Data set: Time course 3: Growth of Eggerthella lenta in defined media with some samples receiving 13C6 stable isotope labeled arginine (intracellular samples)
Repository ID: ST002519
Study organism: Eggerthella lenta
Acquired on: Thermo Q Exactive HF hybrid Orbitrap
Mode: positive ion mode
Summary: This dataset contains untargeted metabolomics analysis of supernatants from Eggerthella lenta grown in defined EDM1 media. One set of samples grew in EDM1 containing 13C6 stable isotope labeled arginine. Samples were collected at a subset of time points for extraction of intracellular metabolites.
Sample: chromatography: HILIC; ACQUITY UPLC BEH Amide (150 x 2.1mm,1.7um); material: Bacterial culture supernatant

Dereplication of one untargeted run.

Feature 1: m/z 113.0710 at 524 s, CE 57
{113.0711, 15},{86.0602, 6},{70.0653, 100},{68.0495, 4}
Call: Ion formula C5H9N2O+; adduct and structure open. May be an in-source fragment.
Annotated peaks: 70.0653 = C4H8N+ (loss of HNCO); 86.0602 = C4H8NO+ (loss of HCN); 113.0711 = precursor

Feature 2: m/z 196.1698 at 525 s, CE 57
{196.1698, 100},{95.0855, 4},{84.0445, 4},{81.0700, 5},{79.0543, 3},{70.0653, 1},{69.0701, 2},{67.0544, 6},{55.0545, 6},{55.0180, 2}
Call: Likely formula C12H21NO ([M+H]+, ion C12H22NO+).
Annotated peaks: 55.0180 = C3H3O+ (loss of C9H19N); 55.0545 = C4H7+ (loss of C8H15NO); 67.0544 = C5H7+ (loss of C7H15NO); 69.0701 = C5H9+ (loss of C7H13NO); 70.0653 = C4H8N+ (loss of C8H14O); 79.0543 = C6H7+ (loss of C6H15NO); 81.0700 = C6H9+ (loss of C6H13NO); 84.0445 = C4H6NO+ (loss of C8H16); 95.0855 = C7H11+ (loss of C5H11NO); 196.1698 = precursor
Candidates for C12H21NO [M+H]+, with the chance of each: 5-[(E)-oct-1-enyl]pyrrolidin-2-one, CCCCCCC=CC1CCC(=O)N1, p=0.16; something else, p=0.84

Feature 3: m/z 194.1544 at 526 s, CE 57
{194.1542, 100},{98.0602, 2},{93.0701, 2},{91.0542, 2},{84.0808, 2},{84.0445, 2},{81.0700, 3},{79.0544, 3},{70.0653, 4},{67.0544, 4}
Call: Likely formula C12H19NO ([M+H]+, ion C12H20NO+).
Annotated peaks: 67.0544 = C5H7+ (loss of C7H13NO); 70.0653 = C4H8N+ (loss of C8H12O); 79.0544 = C6H7+ (loss of C6H13NO); 81.0700 = C6H9+ (loss of C6H11NO); 84.0445 = C4H6NO+ (loss of C8H14); 84.0808 = C5H10N+ (loss of C7H10O); 91.0542 = C7H7+ (loss of C5H13NO); 93.0701 = C7H9+ (loss of C5H11NO); 98.0602 = C5H8NO+ (loss of C7H12); 194.1542 = precursor
Candidates for C12H19NO [M+H]+, with the chance of each: 1-azatricyclo[7.3.1.05,13]tridecan-2-one, O=C1CCC2CCCC3CCCN1C32, p=0.15; 4-methyl-9-azatricyclo[7.3.0.03,5]dodecan-8-one, CC1C2CCC(=O)N3CCCC3CC12, p=0.06; C=CCC1CCCC(=O)N2CCCC12, p=0.05; something else, p=0.74

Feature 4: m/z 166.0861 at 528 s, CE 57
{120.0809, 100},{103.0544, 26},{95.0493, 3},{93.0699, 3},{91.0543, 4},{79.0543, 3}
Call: Putatively Phenylalanine (C9H11NO2, [M+H]+): c1ccccc1CC(N)C(=O)O.
Annotated peaks: 79.0543 = C6H7+ (loss of C3H5NO2); 91.0543 = C7H7+ (loss of C2H5NO2); 93.0699 = C7H9+ (loss of C2H3NO2); 95.0493 = C6H7O+ (loss of C3H5NO); 103.0544 = C8H7+ (loss of CH5NO2); 120.0809 = C8H10N+ (loss of CH2O2)

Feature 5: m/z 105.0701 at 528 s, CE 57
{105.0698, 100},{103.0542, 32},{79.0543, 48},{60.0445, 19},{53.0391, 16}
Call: Ion formula C8H9+; adduct and structure open.
Annotated peaks: 53.0391 = C4H5+ (loss of C4H4); 79.0543 = C6H7+ (loss of C2H2); 105.0698 = precursor
Candidates for C8H10O [M+H-H2O]+, with the chance of each: 2-Phenylethanol, OCCc1ccccc1, p=0.17; 4-Methylbenzyl alcohol, Cc1ccc(CO)cc1, p=0.07; 3-methylbenzyl alcohol, Cc1cccc(CO)c1, p=0.04; 1-Phenylethanol, CC(O)c1ccccc1, p=0.04; something else, p=0.68

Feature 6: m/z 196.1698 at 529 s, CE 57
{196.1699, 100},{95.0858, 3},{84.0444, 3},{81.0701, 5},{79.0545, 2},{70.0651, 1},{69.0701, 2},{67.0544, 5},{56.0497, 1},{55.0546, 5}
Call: Likely formula C12H21NO ([M+H]+, ion C12H22NO+).
Annotated peaks: 55.0546 = C4H7+ (loss of C8H15NO); 56.0497 = C3H6N+ (loss of C9H16O); 67.0544 = C5H7+ (loss of C7H15NO); 69.0701 = C5H9+ (loss of C7H13NO); 70.0651 = C4H8N+ (loss of C8H14O); 79.0545 = C6H7+ (loss of C6H15NO); 81.0701 = C6H9+ (loss of C6H13NO); 84.0444 = C4H6NO+ (loss of C8H16); 95.0858 = C7H11+ (loss of C5H11NO); 196.1699 = precursor
Candidates for C12H21NO [M+H]+, with the chance of each: 5-[(E)-oct-1-enyl]pyrrolidin-2-one, CCCCCCC=CC1CCC(=O)N1, p=0.17; something else, p=0.83

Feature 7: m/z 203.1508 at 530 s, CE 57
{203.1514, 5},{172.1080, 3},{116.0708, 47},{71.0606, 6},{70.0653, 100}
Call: Neutral formula C8H18N4O2 ([M+H]+); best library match Symmetric dimethylarginine, SMILES CN=C(NC)NCCCC(N)C(=O)O. Stereochemistry is not determined.
Annotated peaks: 70.0653 = C4H8N+ (loss of C4H11N3O2); 71.0606 = C3H7N2+ (loss of C5H12N2O2); 116.0708 = C5H10NO2+ (*CCCC(N)C(=O)O); 172.1080 = C7H14N3O2+ (loss of CH5N); 203.1514 = precursor

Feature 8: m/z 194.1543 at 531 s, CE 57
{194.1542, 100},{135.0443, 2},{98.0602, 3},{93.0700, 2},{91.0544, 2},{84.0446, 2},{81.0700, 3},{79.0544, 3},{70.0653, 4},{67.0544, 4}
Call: Likely formula C12H19NO ([M+H]+, ion C12H20NO+).
Annotated peaks: 67.0544 = C5H7+ (loss of C7H13NO); 70.0653 = C4H8N+ (loss of C8H12O); 79.0544 = C6H7+ (loss of C6H13NO); 81.0700 = C6H9+ (loss of C6H11NO); 84.0446 = C4H6NO+ (loss of C8H14); 91.0544 = C7H7+ (loss of C5H13NO); 93.0700 = C7H9+ (loss of C5H11NO); 98.0602 = C5H8NO+ (loss of C7H12); 194.1542 = precursor
Candidates for C12H19NO [M+H]+, with the chance of each: 1-azatricyclo[7.3.1.05,13]tridecan-2-one, O=C1CCC2CCCC3CCCN1C32, p=0.15; 4-methyl-9-azatricyclo[7.3.0.03,5]dodecan-8-one, CC1C2CCC(=O)N3CCCC3CC12, p=0.06; C=CCC1CCCC(=O)N2CCCC12, p=0.05; something else, p=0.74

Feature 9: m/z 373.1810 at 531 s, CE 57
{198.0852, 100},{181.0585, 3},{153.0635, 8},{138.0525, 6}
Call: Ion formula C12H26N6NaO6+; adduct and structure open. Likely class: Carboxylic acids and derivatives.
Annotated peaks: 138.0525 = C5H9NNaO2+; 153.0635 = C5H10N2NaO2+; 198.0852 = C6H13N3NaO3+ (loss of C6H13N3O3)

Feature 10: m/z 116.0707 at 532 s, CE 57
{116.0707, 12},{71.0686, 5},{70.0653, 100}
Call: Ion formula C5H10NO2+; adduct and structure open. Likely class: Carboxylic acids and derivatives. May be an in-source fragment.
Annotated peaks: 70.0653 = C4H8N+ (loss of CH2O2); 116.0707 = precursor

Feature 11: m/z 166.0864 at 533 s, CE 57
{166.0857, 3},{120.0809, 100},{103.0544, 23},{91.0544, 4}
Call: Level 2: Phenylalanine | C9H11NO2 | [M+H]+ | NC(Cc1ccccc1)C(=O)O Stereochemistry is not determined.
Annotated peaks: 91.0544 = C7H7+ (loss of C2H5NO2); 103.0544 = C8H7+ (loss of CH5NO2); 120.0809 = C8H10N+ (loss of CH2O2); 166.0857 = precursor

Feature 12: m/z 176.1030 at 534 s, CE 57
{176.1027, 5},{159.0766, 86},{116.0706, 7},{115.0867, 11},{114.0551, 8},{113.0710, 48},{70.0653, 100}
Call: Putatively Citrulline (C6H13N3O3, [M+H]+): NC(=O)NCCCC(N)C(=O)O No standard was run, so an isomer is possible.
Annotated peaks: 70.0653 = C4H8N+ (loss of C2H6N2O3); 113.0710 = C5H9N2O+ (loss of CH5NO2); 114.0551 = C5H8NO2+ (loss of CH6N2O); 115.0867 = C5H11N2O+ (loss of CH3NO2); 116.0706 = C5H10NO2+ (*CCCC(N)C(=O)O); 159.0766 = C6H11N2O3+ (loss of NH3); 176.1027 = precursor

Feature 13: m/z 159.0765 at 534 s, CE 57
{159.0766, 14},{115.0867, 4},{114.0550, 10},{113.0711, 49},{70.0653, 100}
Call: Level 3: related to the [M+H]+ ion of Citrulline, NC(=O)NCCCC(N)C(=O)O, with -H3N (-17.0265 Da). (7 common, 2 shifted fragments) Ion formula C6H11N2O3+. Most simply ammonia lost, in the source or from an ammonium adduct, position undetermined. Treat the relationship as a lead only. Possibly an in-source product of 12.
Annotated peaks: 70.0653 = C4H8N+ (loss of C2H3NO3); 113.0711 = C5H9N2O+ (loss of CH2O2); 114.0550 = C5H8NO2+ (loss of CH3NO); 115.0867 = C5H11N2O+ (loss of CO2); 159.0766 = precursor

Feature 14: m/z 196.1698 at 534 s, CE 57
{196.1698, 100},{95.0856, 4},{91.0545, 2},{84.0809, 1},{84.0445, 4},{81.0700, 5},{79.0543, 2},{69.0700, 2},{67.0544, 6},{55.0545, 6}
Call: Likely formula C12H21NO ([M+H]+, ion C12H22NO+).
Annotated peaks: 55.0545 = C4H7+ (loss of C8H15NO); 67.0544 = C5H7+ (loss of C7H15NO); 69.0700 = C5H9+ (loss of C7H13NO); 79.0543 = C6H7+ (loss of C6H15NO); 81.0700 = C6H9+ (loss of C6H13NO); 84.0445 = C4H6NO+ (loss of C8H16); 84.0809 = C5H10N+ (loss of C7H12O); 91.0545 = C7H7+ (loss of C5H15NO); 95.0856 = C7H11+ (loss of C5H11NO); 196.1698 = precursor
Candidates for C12H21NO [M+H]+, with the chance of each: 5-[(E)-oct-1-enyl]pyrrolidin-2-one, CCCCCCC=CC1CCC(=O)N1, p=0.16; something else, p=0.84

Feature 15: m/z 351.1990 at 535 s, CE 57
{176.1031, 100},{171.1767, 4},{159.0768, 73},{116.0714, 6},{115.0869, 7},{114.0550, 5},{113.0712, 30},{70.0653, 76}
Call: Ion formula C12H27N6O6+; adduct and structure open. Likely class: Carboxylic acids and derivatives.
Annotated peaks: 70.0653 = C4H8N+; 113.0712 = C5H9N2O+; 114.0550 = C5H8NO2+; 115.0869 = C5H11N2O+; 116.0714 = C5H10NO2+; 159.0768 = C6H11N2O3+ (loss of C6H16N4O3); 176.1031 = C6H14N3O3+ (loss of C6H13N3O3)

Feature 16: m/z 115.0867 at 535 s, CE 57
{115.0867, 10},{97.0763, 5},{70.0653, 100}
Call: Ion formula C5H11N2O+; adduct and structure open. May be an in-source fragment.
Annotated peaks: 70.0653 = C4H8N+ (loss of CH3NO); 97.0763 = C5H9N2+ (loss of H2O); 115.0867 = precursor

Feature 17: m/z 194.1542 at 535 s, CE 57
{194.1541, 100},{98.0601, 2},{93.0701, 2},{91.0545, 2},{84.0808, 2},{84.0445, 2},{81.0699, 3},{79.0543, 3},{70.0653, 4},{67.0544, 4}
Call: Likely formula C12H19NO ([M+H]+, ion C12H20NO+).
Annotated peaks: 67.0544 = C5H7+ (loss of C7H13NO); 70.0653 = C4H8N+ (loss of C8H12O); 79.0543 = C6H7+ (loss of C6H13NO); 81.0699 = C6H9+ (loss of C6H11NO); 84.0445 = C4H6NO+ (loss of C8H14); 84.0808 = C5H10N+ (loss of C7H10O); 91.0545 = C7H7+ (loss of C5H13NO); 93.0701 = C7H9+ (loss of C5H11NO); 98.0601 = C5H8NO+ (loss of C7H12); 194.1541 = precursor
Candidates for C12H19NO [M+H]+, with the chance of each: 1-azatricyclo[7.3.1.05,13]tridecan-2-one, O=C1CCC2CCCC3CCCN1C32, p=0.15; 4-methyl-9-azatricyclo[7.3.0.03,5]dodecan-8-one, CC1C2CCC(=O)N3CCCC3CC12, p=0.06; C=CCC1CCCC(=O)N2CCCC12, p=0.05; something else, p=0.74

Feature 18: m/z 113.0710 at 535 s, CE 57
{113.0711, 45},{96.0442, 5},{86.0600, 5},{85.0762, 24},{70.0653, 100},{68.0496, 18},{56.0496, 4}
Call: Ion formula C5H9N2O+; adduct and structure open.
Annotated peaks: 56.0496 = C3H6N+ (loss of C2H3NO); 68.0496 = C4H6N+ (loss of CH3NO); 70.0653 = C4H8N+ (loss of HNCO); 85.0762 = C4H9N2+ (loss of CO); 86.0600 = C4H8NO+ (loss of HCN); 96.0442 = C5H6NO+ (loss of NH3); 113.0711 = precursor

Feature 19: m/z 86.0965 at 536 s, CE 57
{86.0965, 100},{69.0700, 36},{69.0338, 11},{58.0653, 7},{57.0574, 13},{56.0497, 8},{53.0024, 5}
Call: Ion formula C5H12N+; adduct and structure open. May be an in-source fragment.
Annotated peaks: 56.0497 = C3H6N+ (loss of C2H6); 58.0653 = C3H8N+ (loss of C2H4); 69.0700 = C5H9+ (loss of NH3); 86.0965 = precursor

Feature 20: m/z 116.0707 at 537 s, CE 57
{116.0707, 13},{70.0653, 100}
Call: Ion formula C5H10NO2+; adduct and structure open. May be an in-source fragment.
Annotated peaks: 70.0653 = C4H8N+ (loss of CH2O2); 116.0707 = precursor

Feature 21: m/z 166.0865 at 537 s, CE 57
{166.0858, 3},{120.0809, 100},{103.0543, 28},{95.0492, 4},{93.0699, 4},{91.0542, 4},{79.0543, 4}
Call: [M+H]+, C9H11NO2, NC(Cc1ccccc1)C(=O)O, Phenylalanine [level 2].
Annotated peaks: 79.0543 = C6H7+ (loss of C3H5NO2); 91.0542 = C7H7+ (loss of C2H5NO2); 93.0699 = C7H9+ (loss of C2H3NO2); 95.0492 = C6H7O+ (loss of C3H5NO); 103.0543 = C8H7+ (loss of CH5NO2); 120.0809 = C8H10N+ (loss of CH2O2); 166.0858 = precursor

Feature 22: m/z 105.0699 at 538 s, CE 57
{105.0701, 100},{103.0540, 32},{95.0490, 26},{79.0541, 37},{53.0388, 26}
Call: Ion formula C8H9+; adduct and structure open.
Annotated peaks: 53.0388 = C4H5+ (loss of C4H4); 79.0541 = C6H7+ (loss of C2H2); 105.0701 = precursor

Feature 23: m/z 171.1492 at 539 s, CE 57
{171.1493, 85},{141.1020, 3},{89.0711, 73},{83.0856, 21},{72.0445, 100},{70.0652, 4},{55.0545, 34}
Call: Likely formula C9H18N2O ([M+H]+, ion C9H19N2O+).
Annotated peaks: 55.0545 = C4H7+ (loss of C5H12N2O); 72.0445 = C3H6NO+ (loss of C6H13N); 83.0856 = C6H11+ (loss of C3H8N2O); 89.0711 = C3H9N2O+ (loss of C6H10); 171.1493 = precursor
Candidates for C9H18N2O [M+H]+, with the chance of each: 3-Cyclohexyl-1,1-dimethylurea, CN(C)C(=O)NC1CCCCC1, p=0.28; something else, p=0.72

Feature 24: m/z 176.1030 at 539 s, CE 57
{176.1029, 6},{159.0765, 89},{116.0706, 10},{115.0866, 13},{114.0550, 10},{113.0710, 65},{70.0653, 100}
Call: Neutral formula C6H13N3O3 ([M+H]+); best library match Citrulline, SMILES NC(=O)NCCCC(N)C(=O)O. A positional isomer or stereoisomer could give the same spectrum.
Annotated peaks: 70.0653 = C4H8N+ (loss of C2H6N2O3); 113.0710 = C5H9N2O+ (loss of CH5NO2); 114.0550 = C5H8NO2+ (loss of CH6N2O); 115.0866 = C5H11N2O+ (loss of CH3NO2); 116.0706 = C5H10NO2+ (*CCCC(N)C(=O)O); 159.0765 = C6H11N2O3+ (loss of NH3); 176.1029 = precursor

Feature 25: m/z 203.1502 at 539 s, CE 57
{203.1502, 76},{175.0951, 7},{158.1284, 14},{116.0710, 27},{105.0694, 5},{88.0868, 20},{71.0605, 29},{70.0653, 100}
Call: Symmetric dimethylarginine, CN=C(NC)NCCCC(N)C(=O)O; C8H18N4O2, [M+H]+. No standard was run.
Annotated peaks: 70.0653 = C4H8N+ (loss of C4H11N3O2); 71.0605 = C3H7N2+ (loss of C5H12N2O2); 88.0868 = C3H10N3+ (loss of C5H9NO2); 116.0710 = C5H10NO2+ (*CCCC(N)C(=O)O); 158.1284 = C7H16N3O+ (loss of CH3NO); 203.1502 = precursor
Candidates for C8H18N4O2 [M+H]+, with the chance of each: Symmetric dimethylarginine, CN=C(NC)NCCCC(N)C(=O)O, p=0.92; something else, p=0.08

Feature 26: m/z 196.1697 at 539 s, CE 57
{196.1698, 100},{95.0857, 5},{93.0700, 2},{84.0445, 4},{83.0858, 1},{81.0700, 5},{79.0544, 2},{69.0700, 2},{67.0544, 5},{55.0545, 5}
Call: Likely formula C12H21NO ([M+H]+, ion C12H22NO+).
Annotated peaks: 55.0545 = C4H7+ (loss of C8H15NO); 67.0544 = C5H7+ (loss of C7H15NO); 69.0700 = C5H9+ (loss of C7H13NO); 79.0544 = C6H7+ (loss of C6H15NO); 81.0700 = C6H9+ (loss of C6H13NO); 83.0858 = C6H11+ (loss of C6H11NO); 84.0445 = C4H6NO+ (loss of C8H16); 93.0700 = C7H9+ (loss of C5H13NO); 95.0857 = C7H11+ (loss of C5H11NO); 196.1698 = precursor
Candidates for C12H21NO [M+H]+, with the chance of each: 5-[(E)-oct-1-enyl]pyrrolidin-2-one, CCCCCCC=CC1CCC(=O)N1, p=0.16; something else, p=0.84

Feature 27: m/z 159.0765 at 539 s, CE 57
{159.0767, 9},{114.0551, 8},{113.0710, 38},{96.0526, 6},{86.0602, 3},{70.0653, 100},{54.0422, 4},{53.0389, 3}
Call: Ion formula C6H11N2O3+; adduct and structure open.
Annotated peaks: 70.0653 = C4H8N+ (loss of C2H3NO3); 113.0710 = C5H9N2O+ (loss of CH2O2); 114.0551 = C5H8NO2+ (loss of CH3NO); 159.0767 = precursor

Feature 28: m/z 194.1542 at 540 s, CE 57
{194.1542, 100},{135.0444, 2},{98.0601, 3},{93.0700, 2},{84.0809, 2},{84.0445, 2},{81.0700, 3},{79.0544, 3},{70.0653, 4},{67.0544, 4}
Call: Likely formula C12H19NO ([M+H]+, ion C12H20NO+).
Annotated peaks: 67.0544 = C5H7+ (loss of C7H13NO); 70.0653 = C4H8N+ (loss of C8H12O); 79.0544 = C6H7+ (loss of C6H13NO); 81.0700 = C6H9+ (loss of C6H11NO); 84.0445 = C4H6NO+ (loss of C8H14); 84.0809 = C5H10N+ (loss of C7H10O); 93.0700 = C7H9+ (loss of C5H11NO); 98.0601 = C5H8NO+ (loss of C7H12); 194.1542 = precursor
Candidates for C12H19NO [M+H]+, with the chance of each: 1-azatricyclo[7.3.1.05,13]tridecan-2-one, O=C1CCC2CCCC3CCCN1C32, p=0.15; 4-methyl-9-azatricyclo[7.3.0.03,5]dodecan-8-one, CC1C2CCC(=O)N3CCCC3CC12, p=0.06; C=CCC1CCCC(=O)N2CCCC12, p=0.05; something else, p=0.74

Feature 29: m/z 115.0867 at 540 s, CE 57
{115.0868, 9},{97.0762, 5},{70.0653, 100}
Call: Ion formula C5H11N2O+; adduct and structure open. Likely class: Carboxylic acids and derivatives. May be an in-source fragment.
Annotated peaks: 70.0653 = C4H8N+ (loss of CH3NO); 97.0762 = C5H9N2+ (loss of H2O); 115.0868 = precursor

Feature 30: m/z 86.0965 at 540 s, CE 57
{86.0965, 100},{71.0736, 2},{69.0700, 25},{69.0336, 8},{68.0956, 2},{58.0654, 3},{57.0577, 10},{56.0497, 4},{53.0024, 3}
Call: Ion formula C5H12N+; adduct and structure open. May be an in-source fragment.
Annotated peaks: 56.0497 = C3H6N+ (loss of C2H6); 58.0654 = C3H8N+ (loss of C2H4); 69.0700 = C5H9+ (loss of NH3); 86.0965 = precursor

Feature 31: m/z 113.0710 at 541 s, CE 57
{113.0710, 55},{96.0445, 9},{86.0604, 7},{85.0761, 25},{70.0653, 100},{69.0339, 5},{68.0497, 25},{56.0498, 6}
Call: Ion formula C5H9N2O+; adduct and structure open.
Annotated peaks: 56.0498 = C3H6N+ (loss of C2H3NO); 68.0497 = C4H6N+ (loss of CH3NO); 69.0339 = C4H5O+ (loss of CH4N2); 70.0653 = C4H8N+ (loss of HNCO); 85.0761 = C4H9N2+ (loss of CO); 86.0604 = C4H8NO+ (loss of HCN); 96.0445 = C5H6NO+ (loss of NH3); 113.0710 = precursor

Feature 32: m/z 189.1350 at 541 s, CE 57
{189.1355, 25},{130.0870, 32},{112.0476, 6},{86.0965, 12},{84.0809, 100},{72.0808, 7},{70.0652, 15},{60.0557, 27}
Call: Ion formula C7H17N4O2+; adduct and structure open.
Annotated peaks: 70.0652 = C4H8N+ (loss of C3H9N3O2); 72.0808 = C4H10N+ (loss of C3H7N3O2); 84.0809 = C5H10N+ (loss of C2H7N3O2); 86.0965 = C5H12N+ (loss of C2H5N3O2); 130.0870 = C6H12NO2+ (loss of CH5N3); 189.1355 = precursor

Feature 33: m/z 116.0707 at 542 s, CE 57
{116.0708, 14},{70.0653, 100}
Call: Ion formula C5H10NO2+; adduct and structure open. Likely class: Carboxylic acids and derivatives. May be an in-source fragment.
Annotated peaks: 70.0653 = C4H8N+ (loss of CH2O2); 116.0708 = precursor

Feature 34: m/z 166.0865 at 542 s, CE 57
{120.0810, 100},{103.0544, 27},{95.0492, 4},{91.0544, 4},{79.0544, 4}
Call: [M+H]+ of Phenylalanine (C9H11NO2); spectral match. NC(Cc1ccccc1)C(=O)O Stereochemistry is not determined.
Annotated peaks: 79.0544 = C6H7+ (loss of C3H5NO2); 91.0544 = C7H7+ (loss of C2H5NO2); 95.0492 = C6H7O+ (loss of C3H5NO); 103.0544 = C8H7+ (loss of CH5NO2); 120.0810 = C8H10N+ (loss of CH2O2)

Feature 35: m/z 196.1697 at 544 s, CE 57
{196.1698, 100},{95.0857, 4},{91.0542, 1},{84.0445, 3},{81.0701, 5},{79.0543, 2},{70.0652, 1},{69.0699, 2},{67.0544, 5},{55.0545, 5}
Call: Likely formula C12H21NO ([M+H]+, ion C12H22NO+).
Annotated peaks: 55.0545 = C4H7+ (loss of C8H15NO); 67.0544 = C5H7+ (loss of C7H15NO); 69.0699 = C5H9+ (loss of C7H13NO); 70.0652 = C4H8N+ (loss of C8H14O); 79.0543 = C6H7+ (loss of C6H15NO); 81.0701 = C6H9+ (loss of C6H13NO); 84.0445 = C4H6NO+ (loss of C8H16); 91.0542 = C7H7+ (loss of C5H15NO); 95.0857 = C7H11+ (loss of C5H11NO); 196.1698 = precursor
Candidates for C12H21NO [M+H]+, with the chance of each: 5-[(E)-oct-1-enyl]pyrrolidin-2-one, CCCCCCC=CC1CCC(=O)N1, p=0.17; something else, p=0.83

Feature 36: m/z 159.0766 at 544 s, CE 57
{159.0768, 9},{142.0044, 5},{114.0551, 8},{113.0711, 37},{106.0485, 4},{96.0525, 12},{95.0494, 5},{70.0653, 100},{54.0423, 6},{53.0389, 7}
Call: Ion formula C6H11N2O3+; adduct and structure open. Likely class: Carboxylic acids and derivatives.
Annotated peaks: 53.0389 = C4H5+ (loss of C2H6N2O3); 70.0653 = C4H8N+ (loss of C2H3NO3); 113.0711 = C5H9N2O+ (loss of CH2O2); 114.0551 = C5H8NO2+ (loss of CH3NO); 159.0768 = precursor

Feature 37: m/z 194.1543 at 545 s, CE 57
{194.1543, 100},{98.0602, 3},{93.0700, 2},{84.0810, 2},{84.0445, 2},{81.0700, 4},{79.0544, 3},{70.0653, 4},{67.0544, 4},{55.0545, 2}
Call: Likely formula C12H19NO ([M+H]+, ion C12H20NO+).
Annotated peaks: 55.0545 = C4H7+ (loss of C8H13NO); 67.0544 = C5H7+ (loss of C7H13NO); 70.0653 = C4H8N+ (loss of C8H12O); 79.0544 = C6H7+ (loss of C6H13NO); 81.0700 = C6H9+ (loss of C6H11NO); 84.0445 = C4H6NO+ (loss of C8H14); 84.0810 = C5H10N+ (loss of C7H10O); 93.0700 = C7H9+ (loss of C5H11NO); 98.0602 = C5H8NO+ (loss of C7H12); 194.1543 = precursor
Candidates for C12H19NO [M+H]+, with the chance of each: 1-azatricyclo[7.3.1.05,13]tridecan-2-one, O=C1CCC2CCCC3CCCN1C32, p=0.15; 4-methyl-9-azatricyclo[7.3.0.03,5]dodecan-8-one, CC1C2CCC(=O)N3CCCC3CC12, p=0.06; C=CCC1CCCC(=O)N2CCCC12, p=0.05; something else, p=0.74

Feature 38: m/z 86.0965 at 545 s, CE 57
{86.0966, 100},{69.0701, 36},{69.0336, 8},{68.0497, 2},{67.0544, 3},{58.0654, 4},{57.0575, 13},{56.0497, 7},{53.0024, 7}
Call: Ion formula C5H12N+; adduct and structure open. May be an in-source fragment.
Annotated peaks: 56.0497 = C3H6N+ (loss of C2H6); 58.0654 = C3H8N+ (loss of C2H4); 69.0701 = C5H9+ (loss of NH3); 86.0966 = precursor
